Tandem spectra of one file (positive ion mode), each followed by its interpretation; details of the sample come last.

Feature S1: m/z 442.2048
107.0852,6 [C8H11+]
109.0650,11 [C7H9O+]
117.0541,100 [C5H9O3+]
123.0800,5 [C8H11O+]
135.0801,7 [C9H11O+]
137.0586,6 [C8H9O2+]
161.0800,12 [C7H13O4+]
171.1156,5 [C13H15+]
175.0749,6 [C11H11O2+]
177.0905,6 [C11H13O2+]
189.0899,7 [C12H13O2+]
205.0849,5 [C12H13O3+]
211.1113,6 [C15H15O+]
215.1064,6 [C14H15O2+]
225.1256,6 [C16H17O+]
229.1208,6 [C15H17O2+]
247.0961,5 [C14H15O4+]
253.1225,5
283.1305,5 [C18H19O3+]
287.0904,6
287.1260,14
315.1562,7
329.1378,13 [C19H21O5+]
343.1518,6 [C20H23O5+]
347.1484,13 [C19H23O6+]
357.1316,7 [C20H21O6+]
361.1609,12
361.1999,5
371.1462,7 [C21H23O6+]
375.1410,14 [C20H23O7+]
379.1738,12 [C20H27O7+]
389.1570,16 [C21H25O7+]
393.1545,6
407.1671,22 [C21H27O8+]
407.2114,7
425.1837,11
-> Likely formula C21H28O9 ([M+NH4]+, ion C21H32NO9+). Retention 361 s.

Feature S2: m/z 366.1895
169.0999,3
173.0590,6 [C11H9O2+]
173.0954,3
185.0951,6 [C13H13O+]
187.0744,7 [C12H11O2+]
187.1108,18 [C13H15O+]
197.1316,15 [C15H17+]
199.1474,6 [C15H19+]
211.1478,10 [C16H19+]
215.1425,10 [C15H19O+]
225.1263,15 [C16H17O+]
229.1581,5 [C16H21O+]
239.1416,8 [C17H19O+]
241.1219,5 [C16H17O2+]
241.1580,6 [C17H21O+]
243.1370,33 [C16H19O2+]
253.1213,9 [C17H17O2+]
257.1519,17 [C17H21O2+]
267.1370,8 [C18H19O2+]
271.1315,15 [C17H19O3+]
285.1145,4
285.1471,100 [C18H21O3+]
285.1815,7
295.1307,5 [C19H19O3+]
303.1236,4
303.1576,46 [C18H23O4+]
303.1909,3
313.1416,19 [C19H21O4+]
313.1782,9
331.1166,4
331.1523,25 [C19H23O5+]
331.1892,8
349.1262,3
349.1637,13 [C19H25O6+]
349.1971,4
366.1949,11
-> Likely formula C19H24O6 ([M+NH4]+, ion C19H28NO6+). Retention 362 s.

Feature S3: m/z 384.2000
135.0795,10 [C9H11O+]
171.1154,10 [C13H15+]
185.0952,11 [C13H13O+]
187.1111,12 [C13H15O+]
201.1268,11 [C14H17O+]
243.1010,11
243.1368,11 [C16H19O2+]
261.1110,12
261.1480,10 [C16H21O3+]
271.0944,11 [C16H15O4+]
275.1258,23 [C16H19O4+]
275.1611,11
279.1224,12 [C15H19O5+]
285.1479,27 [C18H21O3+]
289.1075,13
289.1422,22 [C17H21O4+]
303.1212,25 [C17H19O5+]
303.1577,53 [C18H23O4+]
307.1188,15
307.1527,25 [C17H23O5+]
313.1417,23 [C19H21O4+]
313.1781,11
317.1026,10
317.1380,12 [C18H21O5+]
321.1328,28 [C17H21O6+]
321.1673,44 [C18H25O5+]
331.1180,15
331.1523,65 [C19H23O5+]
331.1897,30
335.1104,24
335.1466,20 [C18H23O6+]
349.1264,36
349.1630,100 [C19H25O6+]
349.2004,13
367.1353,26
367.1736,45 [C19H27O7+]
-> Likely formula C19H26O7 ([M+NH4]+, ion C19H30NO7+). Retention 363 s.

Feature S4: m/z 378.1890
151.0751,10 [C9H11O2+]
159.1162,4
169.0857,4
171.1162,6 [C13H15+]
173.0950,4
183.1157,4 [C14H15+]
191.0693,12 [C11H11O3+]
191.1052,4 [C12H15O2+]
201.0907,5 [C13H13O2+]
213.0918,4
215.1060,5 [C14H15O2+]
237.0906,4
251.1418,6 [C18H19O+]
253.1210,4 [C17H17O2+]
255.1373,12 [C17H19O2+]
269.1527,23 [C18H21O2+]
279.1355,20 [C19H19O2+]
281.1511,4
283.1317,6 [C18H19O3+]
287.1282,5
287.1618,6 [C18H23O3+]
297.1470,41 [C19H21O3+]
301.1060,3
301.1419,5 [C18H21O4+]
314.1434,3
315.1217,4 [C18H19O5+]
315.1562,31
324.1948,13
325.1406,30
333.1687,5 [C19H25O5+]
342.2063,10
343.1179,7
343.1524,100 [C20H23O5+]
361.1253,9
361.1633,28 [C20H25O6+]
378.1940,22
-> Likely formula C20H24O6 ([M+NH4]+, ion C20H28NO6+). Retention 365 s.

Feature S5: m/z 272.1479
81.0333,8 [C5H5O+]
86.0962,96 [C5H12N+]
99.0437,86 [C5H7O2+]
109.0281,9 [C6H5O2+]
127.0384,100 [C6H7O3+]
146.1169,88 [C7H16NO2+]
212.1273,13 [C11H18NO3+]
-> Ion formula C13H22NO5+; adduct and structure open. Likely class: Carboxylic acids and derivatives. Retention 373 s.

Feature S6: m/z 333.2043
93.0694,29 [C7H9+]
95.0849,36 [C7H11+]
107.0850,35 [C8H11+]
119.0850,31 [C9H11+]
135.0800,32 [C9H11O+]
137.0955,33 [C9H13O+]
145.1006,28 [C11H13+]
151.0748,100 [C9H11O2+]
157.1007,36 [C12H13+]
159.0802,28 [C11H11O+]
159.1165,43 [C12H15+]
161.0955,27 [C11H13O+]
171.1159,40 [C13H15+]
173.0956,28 [C12H13O+]
175.1109,45 [C12H15O+]
185.1316,25 [C14H17+]
187.1111,28 [C13H15O+]
191.1060,26 [C12H15O2+]
195.1159,30
199.1107,29 [C14H15O+]
209.1319,35
213.1269,24 [C15H17O+]
217.1212,27 [C14H17O2+]
241.1570,24 [C17H21O+]
241.1944,32 [C18H25+]
251.1786,53 [C19H23+]
269.1531,28 [C18H21O2+]
269.1888,83 [C19H25O+]
279.1729,32 [C20H23O+]
287.1625,32 [C18H23O3+]
287.1997,29 [C19H27O2+]
297.1834,99 [C20H25O2+]
315.1205,27
315.1562,44
315.1942,64 [C20H27O3+]
333.2068,25 [C20H29O4+ (precursor)]
-> Ion formula C20H29O4+; adduct and structure open. Retention 375 s.

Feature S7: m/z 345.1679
95.0851,3
107.0852,2
135.0796,2
151.0749,5 [C9H11O2+]
159.0798,2
163.0744,2
169.1004,3
173.0950,3
175.0746,3
189.0899,5 [C12H13O2+]
197.0956,3
197.1315,6 [C15H17+]
201.0898,2
211.1116,3
211.1471,5 [C16H19+]
213.1260,10 [C15H17O+]
215.1059,5 [C14H15O2+]
225.1625,3
229.1219,2
239.1415,7 [C17H19O+]
243.1014,3
243.1729,5 [C17H23O+]
253.1580,14 [C18H21O+]
257.1521,9 [C17H21O2+]
263.1434,2
267.0634,3
271.1309,5 [C17H19O3+]
271.1675,20 [C18H23O2+]
281.1512,14 [C19H21O2+]
299.1288,4
299.1619,35 [C19H23O3+]
309.1469,3
317.1730,3
327.1235,5
327.1574,100 [C20H23O4+]
345.1686,32 [C20H25O5+ (precursor)]
-> Ion formula C20H25O5+; adduct and structure open. Retention 380 s.

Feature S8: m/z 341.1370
95.0853,9 [C7H11+]
107.0852,6 [C8H11+]
119.0853,9 [C9H11+]
145.1003,5 [C11H13+]
151.0747,5 [C9H11O2+]
173.0956,5 [C12H13O+]
175.1105,5 [C12H15O+]
185.0952,6 [C13H13O+]
189.0898,5 [C12H13O2+]
199.1097,6
201.0915,6
211.1110,6 [C15H15O+]
215.0707,7
225.1271,17 [C16H17O+]
227.1417,7 [C16H19O+]
229.0871,7
239.1051,7 [C16H15O2+]
239.1414,5 [C17H19O+]
241.0848,5 [C15H13O3+]
241.1209,9 [C16H17O2+]
243.0634,31 [C14H11O4+]
243.1364,6 [C16H19O2+]
245.1161,5 [C15H17O3+]
251.1417,7 [C18H19O+]
253.0849,6 [C16H13O3+]
253.1209,9 [C17H17O2+]
267.1001,18 [C17H15O3+]
267.1370,19 [C18H19O2+]
277.1207,7 [C19H17O2+]
281.1157,15 [C18H17O3+]
285.1126,5
285.1453,8
295.1310,50 [C19H19O3+]
313.1423,18 [C19H21O4+]
323.1239,29
341.1369,100 [C20H21O5+ (precursor)]
-> Ion formula C20H21O5+; adduct and structure open. Retention 387 s.

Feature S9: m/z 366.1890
107.0850,16 [C8H11+]
119.0852,20 [C9H11+]
145.1008,21 [C11H13+]
157.1006,26 [C12H13+]
159.1160,26 [C12H15+]
171.1161,25 [C13H15+]
173.1318,23 [C13H17+]
183.1158,18 [C14H15+]
195.1005,29 [C11H15O3+]
197.1315,33 [C15H17+]
199.1474,27 [C15H19+]
215.1423,29 [C15H19O+]
225.1266,19 [C16H17O+]
227.1779,17 [C17H23+]
229.1944,16 [C17H25+]
239.1417,15 [C17H19O+]
239.1782,30 [C18H23+]
243.1370,36 [C16H19O2+]
257.1534,30 [C17H21O2+]
257.1881,19 [C18H25O+]
261.1477,23 [C16H21O3+]
267.1366,20 [C18H19O2+]
267.1730,42
271.1319,40 [C17H19O3+]
285.1505,39
285.1793,40
289.1418,100 [C17H21O4+]
295.1674,28
303.1573,43 [C18H23O4+]
313.1415,31 [C19H21O4+]
313.1779,88
331.1519,78 [C19H23O5+]
331.1892,65
343.1107,53
349.1628,40 [C19H25O6+]
349.2005,30
-> Ion formula C19H28NO6+; adduct and structure open. Retention 388 s.

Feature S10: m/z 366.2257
81.0698,7 [C6H9+]
119.0849,6 [C9H11+]
133.1005,6 [C10H13+]
135.0798,8 [C9H11O+]
145.1003,7 [C11H13+]
157.1005,8 [C12H13+]
159.1163,11 [C12H15+]
171.1162,10 [C13H15+]
173.0952,6 [C12H13O+]
173.1316,8 [C13H17+]
183.1163,11 [C14H15+]
187.1472,7 [C14H19+]
195.1004,10 [C11H15O3+]
197.1325,9 [C15H17+]
201.1264,7 [C14H17O+]
225.1626,10 [C17H21+]
229.1216,7
239.1785,17 [C18H23+]
243.1358,8
249.1640,8
257.1888,10 [C18H25O+]
267.1731,49 [C19H23O+]
271.1308,7 [C17H19O3+]
271.1673,6 [C18H23O2+]
285.1474,8 [C18H21O3+]
285.1833,40 [C19H25O2+]
289.1421,10 [C17H21O4+]
295.1676,43 [C20H23O2+]
303.1566,10 [C18H23O4+]
313.1780,100 [C20H25O3+]
331.1521,13
331.1885,76 [C20H27O4+]
343.1099,18
349.1623,9
349.1996,23 [C20H29O5+]
366.2281,6 [C20H32NO5+ (precursor)]
-> Likely formula C20H28O5 ([M+NH4]+, ion C20H32NO5+). Retention 389 s.

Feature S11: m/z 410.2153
171.1158,26 [C13H15+]
185.1316,12 [C14H17+]
189.1265,43 [C13H17O+]
199.1471,100 [C15H19+]
209.1320,11 [C16H17+]
211.1473,20 [C16H19+]
217.1216,42 [C14H17O2+]
223.1469,15 [C17H19+]
227.1421,59 [C16H19O+]
237.1262,14
241.1580,12 [C17H21O+]
251.1419,23 [C18H19O+]
255.1367,64
259.1682,24 [C17H23O2+]
269.1155,11
269.1518,43 [C18H21O2+]
273.1472,62 [C17H21O3+]
279.1364,18 [C19H19O2+]
283.1664,12
287.1625,35 [C18H23O3+]
291.1577,39 [C17H23O4+]
297.1470,61 [C19H21O3+]
315.1225,9 [C18H19O5+]
315.1569,97 [C19H23O4+]
329.1363,12 [C19H21O5+]
329.1730,27 [C20H25O4+]
343.1520,12 [C20H23O5+]
347.1465,12 [C19H23O6+]
347.1839,49 [C20H27O5+]
357.1694,23 [C21H25O5+]
361.1627,17 [C20H25O6+]
369.1674,11
375.1404,22
375.1788,39 [C21H27O6+]
393.1497,13
393.1931,32
-> Likely formula C21H28O7 ([M+NH4]+, ion C21H32NO7+). Retention 390 s.

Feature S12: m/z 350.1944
109.0637,2
111.0798,3
133.1000,2
139.0747,7 [C8H11O2+]
147.0796,6 [C10H11O+]
149.0955,7 [C10H13O+]
151.0746,7 [C9H11O2+]
161.0954,59 [C11H13O+]
173.1320,12 [C13H17+]
175.0743,22 [C11H11O2+]
187.1110,6 [C13H15O+]
193.0850,18 [C11H13O3+]
207.0997,2
227.1426,5 [C16H19O+]
241.1207,2
241.1578,10 [C17H21O+]
251.1417,2
269.1516,19 [C18H21O2+]
273.1477,8 [C17H21O3+]
287.1625,100 [C18H23O3+]
297.1462,8 [C19H21O3+]
305.1734,16 [C18H25O4+]
315.1221,3
315.1573,26 [C19H23O4+]
315.1935,4
333.1314,4
333.1678,18 [C19H25O5+]
350.1952,27 [C19H28NO5+ (precursor)]
-> Likely formula C19H24O5 ([M+NH4]+, ion C19H28NO5+). Retention 392 s.

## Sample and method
Source given for the study: environmental samples
Instrument: Q Exactive
Extract: solid phase extraction (PPL), methanol
Method: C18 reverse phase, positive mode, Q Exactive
Setting: Amazon rain-forest soil
Material: soil dissolved organic matter
Title: Soil DOM
